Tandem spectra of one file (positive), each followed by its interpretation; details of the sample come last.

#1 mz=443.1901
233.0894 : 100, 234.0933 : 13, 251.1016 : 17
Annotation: No confident match or formula. RT 87 s.

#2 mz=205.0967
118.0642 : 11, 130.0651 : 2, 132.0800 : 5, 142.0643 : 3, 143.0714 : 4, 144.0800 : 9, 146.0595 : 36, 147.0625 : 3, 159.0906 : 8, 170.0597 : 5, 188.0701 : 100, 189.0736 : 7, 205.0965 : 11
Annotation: Tryptophan, C11H12N2O2, [M+H]+, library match (level 2). SMILES NC(Cc1c[nH]c2ccccc12)C(=O)O The spectrum does not separate it from O=C(O)CNCc1c[nH]c2ccccc12. Belongs to Indoles and derivatives. RT 136 s.
Peak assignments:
  205.0965 C11H13N2O2+ (precursor)
  188.0701 C11H10NO2+ (loss of NH3)
  170.0597 C11H8NO+ (loss of H2O + NH3)
  159.0906 C10H11N2+ (loss of CH2O2)
  146.0595 C9H8NO+ (loss of C2H5NO)
  144.0800 C10H10N+ (loss of CH3NO2)
  142.0643 C10H8N+ (loss of CH5NO2)
  132.0800 C9H10N+ (loss of C2H3NO2)
  130.0651 C9H8N+ (loss of C2H5NO2)
  118.0642 C8H8N+ (loss of C3H5NO2)

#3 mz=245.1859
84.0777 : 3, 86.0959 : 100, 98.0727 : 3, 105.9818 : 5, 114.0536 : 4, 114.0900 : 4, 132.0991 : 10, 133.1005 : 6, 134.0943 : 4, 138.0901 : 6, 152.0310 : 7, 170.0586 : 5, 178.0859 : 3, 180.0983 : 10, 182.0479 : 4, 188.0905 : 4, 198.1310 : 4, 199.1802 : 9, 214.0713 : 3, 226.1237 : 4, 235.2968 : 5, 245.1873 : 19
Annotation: Ion C12H25N2O3+, likely [M+H]+ of C12H24N2O3; structure open. Likely class: Carboxylic acids and derivatives. Estimated probability 0.93. RT 161 s.
Possible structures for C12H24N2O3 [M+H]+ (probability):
  Leucylleucine, CC(C)CC(N)C(=O)NC(CC(C)C)C(=O)O (0.26)
  H-Leu-Ile-OH, CCC(C)C(NC(=O)C(N)CC(C)C)C(=O)O (0.13)
  H-Ile-Leu-OH, CCC(C)C(N)C(=O)NC(CC(C)C)C(=O)O (0.05)
  Isoleucylisoleucine, CCC(C)C(N)C(=O)NC(C(=O)O)C(C)CC (0.04)
  not listed (0.52)
Peak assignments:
  245.1873 C12H25N2O3+ (precursor)
  199.1802 C11H23N2O+ (loss of CH2O2)
  133.1005 C10H13+ (loss of C2H12N2O3)
  114.0536 C5H8NO2+ (loss of C7H17NO)
  86.0959 C5H12N+ (loss of C7H13NO3)

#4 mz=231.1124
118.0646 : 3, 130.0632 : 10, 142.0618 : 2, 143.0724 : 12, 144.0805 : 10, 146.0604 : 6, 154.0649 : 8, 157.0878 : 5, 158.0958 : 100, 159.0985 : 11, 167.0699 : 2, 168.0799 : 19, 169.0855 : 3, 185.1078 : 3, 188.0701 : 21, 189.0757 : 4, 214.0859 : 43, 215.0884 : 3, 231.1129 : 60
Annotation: Level 2: Tetrahydroharman-3-carboxylic acid | C13H14N2O2 | [M+H]+ | CC1NC(C(=O)O)Cc2c1[nH]c1ccccc21 Stereochemistry is not determined. Class: Harmala alkaloids. RT 164 s.
Peak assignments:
  231.1129 C13H15N2O2+ (precursor)
  214.0859 C13H12NO2+ (loss of NH3)
  188.0701 C11H10NO2+ (loss of C2H5N)
  168.0799 C12H10N+ (loss of CH5NO2)
  158.0958 C11H12N+ (loss of C2H3NO2)
  154.0649 C11H8N+ (loss of C2H7NO2)
  144.0805 C10H10N+ (loss of C3H5NO2)
  143.0724 C10H9N+•
  118.0646 C8H8N+ (loss of C5H7NO2)

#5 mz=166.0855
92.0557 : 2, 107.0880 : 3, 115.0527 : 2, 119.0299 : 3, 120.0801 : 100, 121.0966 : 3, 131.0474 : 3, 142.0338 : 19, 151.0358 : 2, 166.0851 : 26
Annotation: Composition C9H12NO2+; not identified further. May be an in-source fragment. Estimated probability 1.00. RT 166 s.
Peak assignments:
  166.0851 C9H12NO2+ (precursor)
  120.0801 C8H10N+ (loss of CH2O2)

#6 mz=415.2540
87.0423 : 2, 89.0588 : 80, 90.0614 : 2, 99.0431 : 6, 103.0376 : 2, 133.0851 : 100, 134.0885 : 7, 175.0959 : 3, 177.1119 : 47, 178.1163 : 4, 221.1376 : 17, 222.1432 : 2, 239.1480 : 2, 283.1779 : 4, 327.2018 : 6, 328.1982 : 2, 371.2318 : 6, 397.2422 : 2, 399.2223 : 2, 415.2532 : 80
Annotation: C18H38O10, seen as [M+H]+. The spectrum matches Nonaethylene glycol, OCCOCCOCCOCCOCCOCCOCCOCCOCCO (MSI level 2). No standard was run, so an isomer is possible. Class: Organooxygen compounds. RT 173 s.
Peak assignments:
  415.2532 C18H39O10+ (precursor)
  397.2422 C18H37O9+ (loss of H2O)
  327.2018 C14H31O8+ (piece *OCCOCCOCCOCCOCCOCCOCCO)
  239.1480 C10H23O6+ (piece *OCCOCCOCCOCCOCCO)
  221.1376 C10H21O5+ (piece *CCOCCOCCOCCOCCO)
  177.1119 C8H17O4+ (piece *CCOCCOCCOCCO)
  175.0959 C8H15O4+
  133.0851 C6H13O3+ (piece *CCOCCOCCO)
  89.0588 C4H9O2+ (piece *CCOCCO)

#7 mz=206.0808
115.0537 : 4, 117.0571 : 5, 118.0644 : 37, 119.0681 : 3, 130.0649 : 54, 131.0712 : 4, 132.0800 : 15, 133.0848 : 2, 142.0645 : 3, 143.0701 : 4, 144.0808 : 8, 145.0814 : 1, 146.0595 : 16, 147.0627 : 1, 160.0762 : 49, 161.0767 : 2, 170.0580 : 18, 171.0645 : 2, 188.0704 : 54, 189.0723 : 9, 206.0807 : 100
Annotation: Neutral formula C11H11NO3 ([M+H]+); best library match Indolelactic acid, SMILES O=C(O)C(O)Cc1c[nH]c2ccccc12. (Organoheterocyclic compounds > Indoles and derivatives). RT 184 s.
Peak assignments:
  206.0807 C11H12NO3+ (precursor)
  188.0704 C11H10NO2+ (loss of H2O)
  146.0595 C9H8NO+ (loss of C2H4O2)
  144.0808 C10H10N+ (loss of CH2O3)
  142.0645 C10H8N+ (loss of CH2O2 + H2O)
  132.0800 C9H10N+ (piece *Cc1c[nH]c2ccccc12)
  130.0649 C9H8N+ indolylmethyl (quinolinium)
  118.0644 C8H8N+ (piece *c1c[nH]c2ccccc12)
  115.0537 C9H7+ (loss of C2H5NO3)

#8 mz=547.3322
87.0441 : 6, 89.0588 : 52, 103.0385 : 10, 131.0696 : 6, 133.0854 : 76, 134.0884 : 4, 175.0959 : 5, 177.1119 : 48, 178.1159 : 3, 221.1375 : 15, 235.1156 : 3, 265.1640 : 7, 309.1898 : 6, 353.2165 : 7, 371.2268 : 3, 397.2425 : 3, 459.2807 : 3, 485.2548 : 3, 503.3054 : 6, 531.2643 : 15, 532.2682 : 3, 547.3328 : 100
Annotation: Composition C24H51O13+; not identified further. Likely class: Organooxygen compounds. Estimated probability 0.99. RT 187 s.
Peak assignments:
  547.3328 C24H51O13+ (precursor)
  503.3054 C22H47O12+ (loss of C2H4O)
  353.2165 C16H33O8+ (loss of C8H18O5)
  309.1898 C14H29O7+
  265.1640 C12H25O6+
  235.1156 C10H19O6+
  221.1375 C10H21O5+
  177.1119 C8H17O4+
  175.0959 C8H15O4+
  133.0854 C6H13O3+
  131.0696 C6H11O3+
  103.0385 C4H7O3+
  89.0588 C4H9O2+
  87.0441 C4H7O2+

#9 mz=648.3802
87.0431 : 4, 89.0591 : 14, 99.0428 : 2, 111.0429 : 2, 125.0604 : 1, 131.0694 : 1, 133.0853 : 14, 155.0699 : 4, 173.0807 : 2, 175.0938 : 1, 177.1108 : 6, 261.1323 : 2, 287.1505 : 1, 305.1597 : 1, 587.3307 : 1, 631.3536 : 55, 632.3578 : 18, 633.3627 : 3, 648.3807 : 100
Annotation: Ion C28H58NO15+, likely [M+NH4]+ of C28H54O15; structure open. Estimated probability 0.94. RT 188 s.
Possible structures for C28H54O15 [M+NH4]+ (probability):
  OCCOCCOCCOCCOCCOCCOC1COC2C(OCCOCCOCCOCCOCCO)COC12 (in silico) (0.08)
  O=C(O)CCCCC(=O)OCCOCCOCCOCCOCCOCCOCCOCCOCCOCCOCCO (0.05)
  not listed (0.87)
Peak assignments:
  648.3807 C28H58NO15+ (precursor)
  631.3536 C28H55O15+ (loss of NH3)
  177.1108 C8H17O4+
  155.0699 C8H11O3+
  133.0853 C6H13O3+
  111.0429 C6H7O2+
  99.0428 C5H7O2+
  89.0591 C4H9O2+
  87.0431 C4H7O2+

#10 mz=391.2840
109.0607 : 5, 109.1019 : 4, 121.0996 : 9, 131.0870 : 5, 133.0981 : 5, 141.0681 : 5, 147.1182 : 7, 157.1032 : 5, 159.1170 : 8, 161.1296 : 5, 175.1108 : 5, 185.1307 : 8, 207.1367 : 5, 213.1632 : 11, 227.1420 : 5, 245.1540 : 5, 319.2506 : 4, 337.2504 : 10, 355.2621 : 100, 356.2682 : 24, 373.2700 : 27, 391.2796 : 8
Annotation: Composition C24H39O4+; not identified further. Likely class: Steroids and steroid derivatives. Estimated probability 1.00. RT 288 s.
Peak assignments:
  391.2796 C24H39O4+ (precursor)
  373.2700 C24H37O3+ (loss of H2O)
  355.2621 C24H35O2+ (loss of 2 H2O)
  337.2504 C24H33O+ (loss of 3 H2O)
  245.1540 C16H21O2+ (loss of C8H18O2)
  213.1632 C16H21+ (loss of C8H18O4)
  207.1367 C13H19O2+ (loss of C11H20O2)
  185.1307 C14H17+
  175.1108 C12H15O+
  159.1170 C12H15+
  121.0996 C9H13+

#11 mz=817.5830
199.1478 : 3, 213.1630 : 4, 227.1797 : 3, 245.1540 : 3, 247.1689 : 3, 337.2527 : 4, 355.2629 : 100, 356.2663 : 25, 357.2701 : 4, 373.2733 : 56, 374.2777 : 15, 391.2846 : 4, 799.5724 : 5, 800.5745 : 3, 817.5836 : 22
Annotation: Composition C48H81O10+; not identified further. Likely class: Steroids and steroid derivatives. Estimated probability 1.00. RT 288 s.
Peak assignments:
  817.5836 C48H81O10+ (precursor)
  799.5724 C48H79O9+ (loss of H2O)
  391.2846 C24H39O4+
  373.2733 C24H37O3+
  355.2629 C24H35O2+
  337.2527 C24H33O+
  213.1630 C16H21+

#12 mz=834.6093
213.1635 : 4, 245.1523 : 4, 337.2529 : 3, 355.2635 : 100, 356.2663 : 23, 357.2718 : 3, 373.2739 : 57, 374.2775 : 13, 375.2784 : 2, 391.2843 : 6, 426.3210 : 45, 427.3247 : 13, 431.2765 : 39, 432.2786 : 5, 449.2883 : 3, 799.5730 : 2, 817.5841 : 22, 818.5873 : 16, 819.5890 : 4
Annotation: Composition C48H84NO10+; not identified further. Likely class: Steroids and steroid derivatives. Estimated probability 0.97. RT 289 s.
Peak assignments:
  818.5873 C48H82O10+•
  431.2765 C26H39O5+
  426.3210 C24H44NO5+
  391.2843 C24H39O4+
  373.2739 C24H37O3+
  355.2635 C24H35O2+

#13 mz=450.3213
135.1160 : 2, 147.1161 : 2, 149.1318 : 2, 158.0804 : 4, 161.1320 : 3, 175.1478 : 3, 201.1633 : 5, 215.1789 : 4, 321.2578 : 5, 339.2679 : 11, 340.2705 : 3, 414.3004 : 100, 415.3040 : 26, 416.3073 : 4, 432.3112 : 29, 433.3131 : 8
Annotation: Putatively Glycoursodeoxycholic acid (C26H43NO5, [M+H]+): CC(CCC(=O)NCC(=O)O)C1CCC2C3C(O)CC4CC(O)CCC4(C)C3CCC12C. (Lipids and lipid-like molecules / Steroids and steroid derivatives). RT 293 s.
Peak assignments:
  432.3112 C26H42NO4+ (loss of H2O)
  414.3004 C26H40NO3+ (loss of 2 H2O)
  339.2679 C24H35O+ (loss of C2H9NO4)
  321.2578 C24H33+ (loss of C2H11NO5)
  215.1789 C16H23+
  201.1633 C15H21+
  175.1478 C13H19+
  161.1320 C12H17+
  158.0804 C7H12NO3+ (piece *C(C)CCC(=O)NCC(=O)O)
  147.1161 C11H15+
  135.1160 C10H15+

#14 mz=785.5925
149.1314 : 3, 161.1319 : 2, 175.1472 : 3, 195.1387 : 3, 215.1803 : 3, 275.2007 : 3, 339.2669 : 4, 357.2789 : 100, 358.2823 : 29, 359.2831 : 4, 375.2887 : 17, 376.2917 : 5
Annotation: Composition C48H81O8+; not identified further. Likely class: Steroids and steroid derivatives. Estimated probability 1.00. RT 326 s.
Peak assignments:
  375.2887 C24H39O3+
  357.2789 C24H37O2+

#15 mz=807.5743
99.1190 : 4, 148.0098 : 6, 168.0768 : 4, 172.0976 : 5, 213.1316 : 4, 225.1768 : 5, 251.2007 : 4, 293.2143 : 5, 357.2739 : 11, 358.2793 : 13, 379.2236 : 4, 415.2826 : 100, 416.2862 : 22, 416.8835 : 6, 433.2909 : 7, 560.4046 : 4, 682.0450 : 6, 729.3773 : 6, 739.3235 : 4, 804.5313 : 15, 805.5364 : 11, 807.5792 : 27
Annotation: Composition C48H80NaO8+; not identified further. Estimated probability 0.99. RT 331 s.
Peak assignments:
  807.5792 C48H80NaO8+ (precursor)
  415.2826 C26H39O4+
  357.2739 C22H38NaO2+
  251.2007 C16H27O2+

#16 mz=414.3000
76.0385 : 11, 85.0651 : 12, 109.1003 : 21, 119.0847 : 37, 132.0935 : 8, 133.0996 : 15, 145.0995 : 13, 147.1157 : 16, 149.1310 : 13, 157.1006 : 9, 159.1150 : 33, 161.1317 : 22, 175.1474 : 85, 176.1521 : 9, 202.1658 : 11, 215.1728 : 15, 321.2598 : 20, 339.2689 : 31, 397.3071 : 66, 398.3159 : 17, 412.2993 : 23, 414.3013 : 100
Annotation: Composition C26H40NO3+; not identified further. Likely class: Steroids and steroid derivatives. Estimated probability 0.99. RT 334 s.
Possible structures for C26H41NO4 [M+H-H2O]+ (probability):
  CC(CCC(=O)NCC(=O)O)C1CCC2C3CC=C4CC(O)CCC4(C)C3CCC12C (0.12)
  not listed (0.88)
Peak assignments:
  175.1474 C13H19+
  161.1317 C12H17+
  157.1006 C12H13+
  149.1310 C11H17+
  147.1157 C11H15+
  145.0995 C11H13+
  133.0996 C10H13+
  119.0847 C9H11+
  109.1003 C8H13+
  85.0651 C5H9O+
  76.0385 C2H6NO2+

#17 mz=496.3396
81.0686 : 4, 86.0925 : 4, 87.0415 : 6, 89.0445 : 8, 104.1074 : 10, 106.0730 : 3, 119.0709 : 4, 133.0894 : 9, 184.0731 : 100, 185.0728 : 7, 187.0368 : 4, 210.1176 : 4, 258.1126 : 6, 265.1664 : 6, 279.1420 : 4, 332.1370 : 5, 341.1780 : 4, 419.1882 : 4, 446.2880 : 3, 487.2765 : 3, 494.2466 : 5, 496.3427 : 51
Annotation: Level 3: LPC 16:0 | C24H50NO7P | [M+H]+. RT 359 s.
Peak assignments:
  496.3427 C24H51NO7P+ (precursor)
  187.0368 C4H12O6P+
  184.0731 C5H15NO4P+
  104.1074 C5H14NO+
  81.0686 C6H9+

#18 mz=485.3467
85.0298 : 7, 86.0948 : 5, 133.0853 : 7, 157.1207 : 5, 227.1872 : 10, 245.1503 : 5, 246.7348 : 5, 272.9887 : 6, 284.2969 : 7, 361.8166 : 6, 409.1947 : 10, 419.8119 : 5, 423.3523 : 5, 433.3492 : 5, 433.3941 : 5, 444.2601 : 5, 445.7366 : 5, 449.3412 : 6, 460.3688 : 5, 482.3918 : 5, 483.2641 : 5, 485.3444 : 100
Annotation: Unassigned. RT 453 s.

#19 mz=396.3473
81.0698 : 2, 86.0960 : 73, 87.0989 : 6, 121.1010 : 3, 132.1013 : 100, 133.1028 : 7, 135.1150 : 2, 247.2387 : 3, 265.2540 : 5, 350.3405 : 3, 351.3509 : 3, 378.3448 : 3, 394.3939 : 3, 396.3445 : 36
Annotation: C24H45NO3, seen as [M+H]+: FA 18:1 amide of leucine. The chain is known only by its carbons and double bonds. Belongs to N-acyl amide. RT 461 s.
Peak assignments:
  396.3445 C24H46NO3+ (precursor)
  350.3405 C23H44NO+ (loss of CH2O2)
  132.1013 C6H14NO2+
  121.1010 C9H13+
  86.0960 C5H12N+
  81.0698 C6H9+

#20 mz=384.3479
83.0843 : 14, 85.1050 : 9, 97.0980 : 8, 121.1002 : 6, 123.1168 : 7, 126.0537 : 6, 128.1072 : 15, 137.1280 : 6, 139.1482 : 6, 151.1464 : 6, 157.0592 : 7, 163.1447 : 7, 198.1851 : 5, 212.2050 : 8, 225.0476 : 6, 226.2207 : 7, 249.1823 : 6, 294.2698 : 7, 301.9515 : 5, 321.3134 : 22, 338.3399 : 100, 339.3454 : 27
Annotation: Composition C23H46NO3+; not identified further. Estimated probability 0.95. RT 466 s.
Peak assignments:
  338.3399 C22H44NO+ (loss of CH2O2)
  321.3134 C22H41O+ (loss of CH5NO2)
  198.1851 C12H24NO+ (loss of C11H22O2)
  151.1464 C11H19+
  139.1482 C10H19+
  128.1072 C7H14NO+
  126.0537 C6H8NO2+
  123.1168 C9H15+
  121.1002 C9H13+
  83.0843 C6H11+

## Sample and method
Species: Homo sapiens
MS platform: maXis
Study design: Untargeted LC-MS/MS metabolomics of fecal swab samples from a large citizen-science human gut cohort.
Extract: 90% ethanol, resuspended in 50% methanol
Material: feces
Clinical group: unhealthy (not otherwise specified)
Dataset: AmericanGut3K dataset
